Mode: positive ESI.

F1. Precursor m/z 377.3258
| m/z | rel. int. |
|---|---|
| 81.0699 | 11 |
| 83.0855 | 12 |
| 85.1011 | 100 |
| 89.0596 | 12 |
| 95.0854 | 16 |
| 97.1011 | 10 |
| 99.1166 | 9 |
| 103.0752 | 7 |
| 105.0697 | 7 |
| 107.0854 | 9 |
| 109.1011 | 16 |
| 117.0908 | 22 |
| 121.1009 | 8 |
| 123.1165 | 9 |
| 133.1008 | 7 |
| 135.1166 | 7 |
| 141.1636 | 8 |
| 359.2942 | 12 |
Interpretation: Likely formula C21H44O5 ([M+H]+, ion C21H45O5+). Retention time: 664 s.
Fragment ions: 81.0699 C6H9+; 83.0855 C6H11+; 85.1011 C6H13+; 95.0854 C7H11+; 97.1011 C7H13+; 99.1166 C7H15+; 103.0752 C5H11O2+; 105.0697 C8H9+; 107.0854 C8H11+; 109.1011 C8H13+; 117.0908 C6H13O2+; 123.1165 C9H15+; 135.1166 C10H15+; 141.1636 C10H21+

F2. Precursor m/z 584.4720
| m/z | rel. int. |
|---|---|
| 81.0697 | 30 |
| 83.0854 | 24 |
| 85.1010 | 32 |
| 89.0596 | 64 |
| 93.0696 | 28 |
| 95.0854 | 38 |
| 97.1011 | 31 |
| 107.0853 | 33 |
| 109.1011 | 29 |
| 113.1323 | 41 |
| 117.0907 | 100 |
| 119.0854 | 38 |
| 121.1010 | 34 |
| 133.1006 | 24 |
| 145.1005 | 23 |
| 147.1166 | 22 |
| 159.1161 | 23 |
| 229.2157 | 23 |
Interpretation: Likely formula C30H62O9 ([M+NH4]+, ion C30H66NO9+). Likely class: Organooxygen compounds. Retention time: 667 s.
Fragment ions: 81.0697 C6H9+; 83.0854 C6H11+; 85.1010 C6H13+; 89.0596 C4H9O2+; 93.0696 C7H9+; 95.0854 C7H11+; 97.1011 C7H13+; 107.0853 C8H11+; 109.1011 C8H13+; 113.1323 C8H17+; 117.0907 C6H13O2+; 119.0854 C9H11+; 147.1166 C11H15+; 159.1161 C12H15+; 229.2157 C14H29O2+

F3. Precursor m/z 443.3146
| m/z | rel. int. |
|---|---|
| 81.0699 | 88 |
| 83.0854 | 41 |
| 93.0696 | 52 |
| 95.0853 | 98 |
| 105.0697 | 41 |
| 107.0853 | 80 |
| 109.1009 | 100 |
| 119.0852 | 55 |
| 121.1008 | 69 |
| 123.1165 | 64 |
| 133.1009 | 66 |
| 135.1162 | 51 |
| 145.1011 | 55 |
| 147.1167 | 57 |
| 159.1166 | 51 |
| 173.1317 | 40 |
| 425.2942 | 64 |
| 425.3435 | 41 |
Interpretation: The ion is C28H43O4+. Retention time: 667 s.
Fragment ions: 81.0699 C6H9+; 83.0854 C6H11+; 93.0696 C7H9+; 95.0853 C7H11+; 105.0697 C8H9+; 107.0853 C8H11+; 109.1009 C8H13+; 119.0852 C9H11+; 123.1165 C9H15+; 135.1162 C10H15+; 147.1167 C11H15+; 159.1166 C12H15+; 173.1317 C13H17+

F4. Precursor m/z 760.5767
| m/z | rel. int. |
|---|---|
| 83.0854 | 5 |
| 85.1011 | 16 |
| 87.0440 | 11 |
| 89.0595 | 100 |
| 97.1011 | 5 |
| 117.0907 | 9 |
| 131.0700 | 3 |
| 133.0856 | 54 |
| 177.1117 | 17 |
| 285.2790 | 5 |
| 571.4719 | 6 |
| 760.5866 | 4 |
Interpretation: Likely formula C38H78O13 ([M+NH4]+, ion C38H82NO13+). Likely class: Organooxygen compounds. Retention time: 673 s.
Candidates for C38H78O13 [M+NH4]+, with the chance of each: CCCCCCCCCCCCCCOCCOCCOCCOCCOCCOCCOCCOCCOCCOCCOCCOCCO (0.30); other (0.70)
Fragment ions: 83.0854 C6H11+; 85.1011 C6H13+; 87.0440 C4H7O2+; 89.0595 C4H9O2+; 97.1011 C7H13+; 117.0907 C6H13O2+; 177.1117 C8H17O4+; 285.2790 C18H37O2+

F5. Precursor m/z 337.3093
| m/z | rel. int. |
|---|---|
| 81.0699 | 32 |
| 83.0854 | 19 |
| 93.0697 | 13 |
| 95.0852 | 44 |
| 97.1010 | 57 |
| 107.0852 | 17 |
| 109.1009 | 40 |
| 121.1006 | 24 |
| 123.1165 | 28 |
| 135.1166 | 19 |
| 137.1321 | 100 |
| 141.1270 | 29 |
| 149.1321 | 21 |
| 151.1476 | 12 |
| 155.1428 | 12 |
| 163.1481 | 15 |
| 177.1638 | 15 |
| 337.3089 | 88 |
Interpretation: The ion is C22H41O2+. Retention time: 673 s.
Fragment ions: 81.0699 C6H9+; 83.0854 C6H11+; 93.0697 C7H9+; 95.0852 C7H11+; 97.1010 C7H13+; 107.0852 C8H11+; 109.1009 C8H13+; 123.1165 C9H15+; 135.1166 C10H15+; 137.1321 C10H17+; 141.1270 C9H17O+; 149.1321 C11H17+; 151.1476 C11H19+; 155.1428 C10H19O+; 163.1481 C12H19+; 177.1638 C13H21+; 337.3089 C22H41O2+ precursor

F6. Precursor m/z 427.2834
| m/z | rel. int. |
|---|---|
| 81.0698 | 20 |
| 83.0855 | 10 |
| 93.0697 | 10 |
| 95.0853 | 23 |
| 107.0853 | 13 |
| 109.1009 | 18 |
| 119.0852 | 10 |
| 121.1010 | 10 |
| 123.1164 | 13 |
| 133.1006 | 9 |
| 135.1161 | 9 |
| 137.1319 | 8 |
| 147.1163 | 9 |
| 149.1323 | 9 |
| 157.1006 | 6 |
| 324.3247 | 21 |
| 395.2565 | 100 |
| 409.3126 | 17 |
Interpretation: The ion is C27H39O4+. Retention time: 674 s.
Fragment ions: 81.0698 C6H9+; 83.0855 C6H11+; 93.0697 C7H9+; 95.0853 C7H11+; 107.0853 C8H11+; 109.1009 C8H13+; 119.0852 C9H11+; 123.1164 C9H15+; 135.1161 C10H15+; 137.1319 C10H17+; 147.1163 C11H15+; 149.1323 C11H17+; 157.1006 C12H13+; 395.2565 C26H35O3+ (loss of CH4O)

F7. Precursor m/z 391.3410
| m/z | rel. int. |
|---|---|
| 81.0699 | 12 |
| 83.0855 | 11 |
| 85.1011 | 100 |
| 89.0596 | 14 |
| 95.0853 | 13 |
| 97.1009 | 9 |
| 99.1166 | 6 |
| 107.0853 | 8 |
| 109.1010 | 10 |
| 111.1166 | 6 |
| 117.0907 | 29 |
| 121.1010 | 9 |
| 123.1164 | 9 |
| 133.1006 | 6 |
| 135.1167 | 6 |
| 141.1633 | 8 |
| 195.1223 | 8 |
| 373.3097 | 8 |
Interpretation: Likely formula C22H46O5 ([M+H]+, ion C22H47O5+). Retention time: 676 s.
Fragment ions: 81.0699 C6H9+; 83.0855 C6H11+; 85.1011 C6H13+; 95.0853 C7H11+; 97.1009 C7H13+; 99.1166 C7H15+; 107.0853 C8H11+; 109.1010 C8H13+; 111.1166 C8H15+; 117.0907 C6H13O2+; 123.1164 C9H15+; 135.1167 C10H15+; 141.1633 C10H21+; 195.1223 C8H19O5+

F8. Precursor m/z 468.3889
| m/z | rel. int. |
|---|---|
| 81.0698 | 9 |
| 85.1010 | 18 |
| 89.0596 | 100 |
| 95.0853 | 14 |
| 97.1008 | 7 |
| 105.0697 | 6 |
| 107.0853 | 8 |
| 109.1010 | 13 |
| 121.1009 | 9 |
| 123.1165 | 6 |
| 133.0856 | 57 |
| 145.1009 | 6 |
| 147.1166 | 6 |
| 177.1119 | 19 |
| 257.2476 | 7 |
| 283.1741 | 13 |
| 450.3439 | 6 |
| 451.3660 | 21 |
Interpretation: The ion is C24H54NO7+. Another ion of the same compound would help confirm this. Retention time: 682 s.
Fragment ions: 81.0698 C6H9+; 85.1010 C6H13+; 95.0853 C7H11+; 97.1008 C7H13+; 105.0697 C8H9+; 107.0853 C8H11+; 109.1010 C8H13+; 123.1165 C9H15+; 147.1166 C11H15+; 257.2476 C16H33O2+; 283.1741 C12H27O7+

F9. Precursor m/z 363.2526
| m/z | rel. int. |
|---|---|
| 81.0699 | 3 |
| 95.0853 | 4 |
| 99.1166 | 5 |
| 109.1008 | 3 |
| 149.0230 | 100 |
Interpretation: The ion is C22H35O4+. Likely class: Benzene and substituted derivatives. Retention time: 684 s.
Fragment ions: 95.0853 C7H11+; 99.1166 C7H15+; 149.0230 C8H5O3+

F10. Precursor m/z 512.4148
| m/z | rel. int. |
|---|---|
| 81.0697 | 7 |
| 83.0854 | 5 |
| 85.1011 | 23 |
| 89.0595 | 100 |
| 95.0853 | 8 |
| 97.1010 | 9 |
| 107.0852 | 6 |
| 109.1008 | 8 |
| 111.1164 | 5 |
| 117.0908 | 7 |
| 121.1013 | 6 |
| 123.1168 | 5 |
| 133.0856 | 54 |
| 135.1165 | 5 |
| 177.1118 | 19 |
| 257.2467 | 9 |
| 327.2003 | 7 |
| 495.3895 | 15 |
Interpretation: The ion is C26H58NO8+. Retention time: 686 s.
Fragment ions: 81.0697 C6H9+; 83.0854 C6H11+; 85.1011 C6H13+; 89.0595 C4H9O2+; 95.0853 C7H11+; 97.1010 C7H13+; 107.0852 C8H11+; 109.1008 C8H13+; 111.1164 C8H15+; 117.0908 C6H13O2+; 123.1168 C9H15+; 135.1165 C10H15+; 177.1118 C8H17O4+; 257.2467 C16H33O2+; 327.2003 C14H31O8+; 495.3895 C26H55O8+ (loss of NH3)

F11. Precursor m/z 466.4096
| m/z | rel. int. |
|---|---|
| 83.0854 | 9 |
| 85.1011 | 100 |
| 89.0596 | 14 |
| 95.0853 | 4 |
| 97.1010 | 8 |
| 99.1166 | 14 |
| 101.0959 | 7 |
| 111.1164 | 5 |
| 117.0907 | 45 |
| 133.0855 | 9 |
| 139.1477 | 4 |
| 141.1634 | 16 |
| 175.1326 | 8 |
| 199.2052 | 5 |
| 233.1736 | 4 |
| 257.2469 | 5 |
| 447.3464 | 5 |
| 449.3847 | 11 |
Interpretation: Likely formula C25H52O6 ([M+NH4]+, ion C25H56NO6+). Likely class: Organooxygen compounds. Retention time: 687 s.
Candidates for C25H52O6 [M+NH4]+, with the chance of each: CCCCCCCCCCOCC(C)OCC(C)OCC(C)OCC(C)OCC(C)O (in silico) (0.19); CCCCCCCCCCOC(C)COC(C)COC(C)COC(C)COC(C)CO (0.04); other (0.77)
Fragment ions: 83.0854 C6H11+; 85.1011 C6H13+; 95.0853 C7H11+; 97.1010 C7H13+; 99.1166 C7H15+; 101.0959 C6H13O+; 111.1164 C8H15+; 117.0907 C6H13O2+; 139.1477 C10H19+; 141.1634 C10H21+; 175.1326 C9H19O3+; 199.2052 C13H27O+; 233.1736 C12H25O4+

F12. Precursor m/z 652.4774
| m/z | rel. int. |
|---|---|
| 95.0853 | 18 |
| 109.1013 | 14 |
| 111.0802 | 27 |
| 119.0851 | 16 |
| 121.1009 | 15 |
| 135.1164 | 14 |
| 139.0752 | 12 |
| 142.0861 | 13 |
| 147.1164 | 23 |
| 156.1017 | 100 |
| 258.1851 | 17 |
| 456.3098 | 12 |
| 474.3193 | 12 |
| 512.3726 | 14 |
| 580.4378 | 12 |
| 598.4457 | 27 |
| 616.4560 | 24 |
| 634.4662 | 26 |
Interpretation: The ion is C37H66NO8+. Retention time: 688 s.
Fragment ions: 95.0853 C7H11+; 109.1013 C8H13+; 111.0802 C7H11O+; 119.0851 C9H11+; 135.1164 C10H15+; 139.0752 C8H11O2+; 142.0861 C7H12NO2+; 147.1164 C11H15+; 156.1017 C8H14NO2+; 258.1851 C17H24NO+; 598.4457 C37H60NO5+ (loss of 3 H2O); 616.4560 C37H62NO6+ (loss of 2 H2O); 634.4662 C37H64NO7+ (loss of H2O)

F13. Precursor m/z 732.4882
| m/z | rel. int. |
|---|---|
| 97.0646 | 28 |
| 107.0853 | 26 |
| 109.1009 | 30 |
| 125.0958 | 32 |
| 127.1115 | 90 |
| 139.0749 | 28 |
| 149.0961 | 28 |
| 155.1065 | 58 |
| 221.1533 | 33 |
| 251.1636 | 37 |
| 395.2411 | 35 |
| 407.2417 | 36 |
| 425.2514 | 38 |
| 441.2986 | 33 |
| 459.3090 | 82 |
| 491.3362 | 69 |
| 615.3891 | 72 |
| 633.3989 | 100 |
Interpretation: Likely formula C38H66O12 ([M+NH4]+, ion C38H70NO12+). Retention time: 692 s.
Fragment ions: 97.0646 C6H9O+; 107.0853 C8H11+; 109.1009 C8H13+; 125.0958 C8H13O+; 127.1115 C8H15O+; 139.0749 C8H11O2+; 149.0961 C10H13O+; 155.1065 C9H15O2+; 221.1533 C14H21O2+; 251.1636 C15H23O3+; 395.2411 C22H35O6+; 425.2514 C23H37O7+; 615.3891 C36H55O8+; 633.3989 C36H57O9+ (loss of C2H13NO3)

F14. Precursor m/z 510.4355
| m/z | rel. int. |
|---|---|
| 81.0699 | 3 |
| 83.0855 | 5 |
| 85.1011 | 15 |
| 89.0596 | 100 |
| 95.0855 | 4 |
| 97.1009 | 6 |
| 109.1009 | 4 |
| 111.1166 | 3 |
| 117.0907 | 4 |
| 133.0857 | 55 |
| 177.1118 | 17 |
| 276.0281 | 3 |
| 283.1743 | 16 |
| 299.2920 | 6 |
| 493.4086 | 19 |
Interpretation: Likely formula C27H56O7 ([M+NH4]+, ion C27H60NO7+). Likely class: Organooxygen compounds. Retention time: 693 s.
Candidates for C27H56O7 [M+NH4]+, with the chance of each: CCCCCCCCCCCCCCCOCCOCCOCCOCCOCCOCCO (0.50); other (0.50)
Fragment ions: 83.0855 C6H11+; 85.1011 C6H13+; 95.0855 C7H11+; 97.1009 C7H13+; 109.1009 C8H13+; 283.1743 C12H27O7+; 493.4086 C27H57O7+ (loss of NH3)

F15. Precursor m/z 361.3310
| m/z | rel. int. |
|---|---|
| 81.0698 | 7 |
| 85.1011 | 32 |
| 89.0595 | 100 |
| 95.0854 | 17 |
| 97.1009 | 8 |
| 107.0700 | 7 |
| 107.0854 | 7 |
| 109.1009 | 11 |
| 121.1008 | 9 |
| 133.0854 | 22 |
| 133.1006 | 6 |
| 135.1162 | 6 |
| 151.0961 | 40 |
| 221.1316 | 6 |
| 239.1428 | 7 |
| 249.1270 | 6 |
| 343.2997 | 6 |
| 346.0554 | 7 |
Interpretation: Likely formula C21H44O4 ([M+H]+, ion C21H45O4+). Retention time: 695 s.
Candidates for C21H44O4 [M+H]+, with the chance of each: 2-[2-(2-pentadecoxyethoxy)ethoxy]ethanol, CCCCCCCCCCCCCCCOCCOCCOCCO (0.37); other (0.63)
Fragment ions: 81.0698 C6H9+; 85.1011 C6H13+; 95.0854 C7H11+; 97.1009 C7H13+; 107.0700 C4H11O3+; 107.0854 C8H11+; 109.1009 C8H13+; 135.1162 C10H15+; 151.0961 C6H15O4+

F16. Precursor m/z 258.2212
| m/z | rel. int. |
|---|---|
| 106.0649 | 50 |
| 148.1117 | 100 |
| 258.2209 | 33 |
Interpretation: Likely formula C18H27N ([M+H]+, ion C18H28N+). Retention time: 698 s.
Fragment ions: 106.0649 C7H8N+; 148.1117 C10H14N+; 258.2209 C18H28N+ precursor

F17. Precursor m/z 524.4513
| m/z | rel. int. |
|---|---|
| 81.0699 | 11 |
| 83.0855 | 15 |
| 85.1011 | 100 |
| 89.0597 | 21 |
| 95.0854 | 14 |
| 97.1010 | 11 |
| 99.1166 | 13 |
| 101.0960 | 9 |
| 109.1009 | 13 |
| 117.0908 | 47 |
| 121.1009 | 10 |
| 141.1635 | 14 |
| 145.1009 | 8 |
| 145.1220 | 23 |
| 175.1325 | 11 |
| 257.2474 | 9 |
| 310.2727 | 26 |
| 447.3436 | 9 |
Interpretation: Likely formula C28H58O7 ([M+NH4]+, ion C28H62NO7+). Retention time: 700 s.
Candidates for C28H58O7 [M+NH4]+, with the chance of each: CCCCCCCCCCOCC(C)OCC(C)OCC(C)OCC(C)OCC(C)OCC(C)O (in silico) (0.15); other (0.85)
Fragment ions: 81.0699 C6H9+; 83.0855 C6H11+; 85.1011 C6H13+; 95.0854 C7H11+; 97.1010 C7H13+; 99.1166 C7H15+; 101.0960 C6H13O+; 109.1009 C8H13+; 117.0908 C6H13O2+; 141.1635 C10H21+; 145.1220 C8H17O2+; 175.1325 C9H19O3+; 257.2474 C16H33O2+

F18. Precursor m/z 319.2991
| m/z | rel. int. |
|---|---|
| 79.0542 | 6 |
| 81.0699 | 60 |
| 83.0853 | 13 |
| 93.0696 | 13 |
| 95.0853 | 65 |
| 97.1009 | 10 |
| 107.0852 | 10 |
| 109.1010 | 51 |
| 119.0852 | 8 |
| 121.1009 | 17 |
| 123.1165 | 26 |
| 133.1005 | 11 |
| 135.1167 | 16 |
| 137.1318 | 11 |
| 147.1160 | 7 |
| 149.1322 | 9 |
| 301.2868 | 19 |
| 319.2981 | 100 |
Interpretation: The ion is C22H39O+. Likely class: Fatty Acyls. Retention time: 703 s.
Fragment ions: 79.0542 C6H7+; 81.0699 C6H9+; 83.0853 C6H11+; 93.0696 C7H9+; 95.0853 C7H11+; 97.1009 C7H13+; 107.0852 C8H11+; 109.1010 C8H13+; 119.0852 C9H11+; 123.1165 C9H15+; 135.1167 C10H15+; 137.1318 C10H17+; 147.1160 C11H15+; 149.1322 C11H17+; 319.2981 C22H39O+ precursor

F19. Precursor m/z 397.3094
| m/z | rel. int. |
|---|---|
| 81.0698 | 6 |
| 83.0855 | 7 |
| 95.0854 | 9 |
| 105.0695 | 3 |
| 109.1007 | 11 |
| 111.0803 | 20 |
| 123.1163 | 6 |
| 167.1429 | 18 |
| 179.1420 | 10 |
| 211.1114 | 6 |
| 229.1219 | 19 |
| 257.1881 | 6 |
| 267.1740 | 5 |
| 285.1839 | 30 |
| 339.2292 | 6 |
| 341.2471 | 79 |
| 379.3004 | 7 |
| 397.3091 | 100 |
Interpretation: Ion formula probably C27H41O2+. Retention time: 709 s.
Fragment ions: 81.0698 C6H9+; 83.0855 C6H11+; 95.0854 C7H11+; 109.1007 C8H13+; 111.0803 C7H11O+; 123.1163 C9H15+; 167.1429 C11H19O+; 179.1420 C12H19O+; 211.1114 C15H15O+; 229.1219 C15H17O2+; 267.1740 C19H23O+; 285.1839 C19H25O2+; 341.2471 C23H33O2+ (loss of C4H8); 397.3091 C27H41O2+ precursor

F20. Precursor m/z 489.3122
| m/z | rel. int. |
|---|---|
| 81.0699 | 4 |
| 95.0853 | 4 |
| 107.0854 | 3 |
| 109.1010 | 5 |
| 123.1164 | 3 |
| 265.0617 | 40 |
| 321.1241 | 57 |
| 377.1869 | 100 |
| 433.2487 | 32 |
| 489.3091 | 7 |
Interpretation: Likely formula C29H45O4P ([M+H]+, ion C29H46O4P+). Likely class: Organic phosphoric acids and derivatives. Retention time: 715 s.
Candidates for C29H45O4P [M+H]+, with the chance of each: bis(2,4-ditert-butylphenyl) methyl phosphate, COP(=O)(Oc1ccc(C(C)(C)C)cc1C(C)(C)C)Oc1ccc(C(C)(C)C)cc1C(C)(C)C (0.30); Cc1cc(C(C)(C)C)c(OP(=O)(O)Oc2ccc(C(C)(C)C)cc2C(C)(C)C)c(C(C)(C)C)c1 (in silico) (0.08); other (0.62)
Fragment ions: 109.1010 C8H13+; 265.0617 C13H14O4P+; 321.1241 C17H22O4P+; 377.1869 C21H30O4P+; 433.2487 C25H38O4P+ (loss of C4H8); 489.3091 C29H46O4P+ precursor
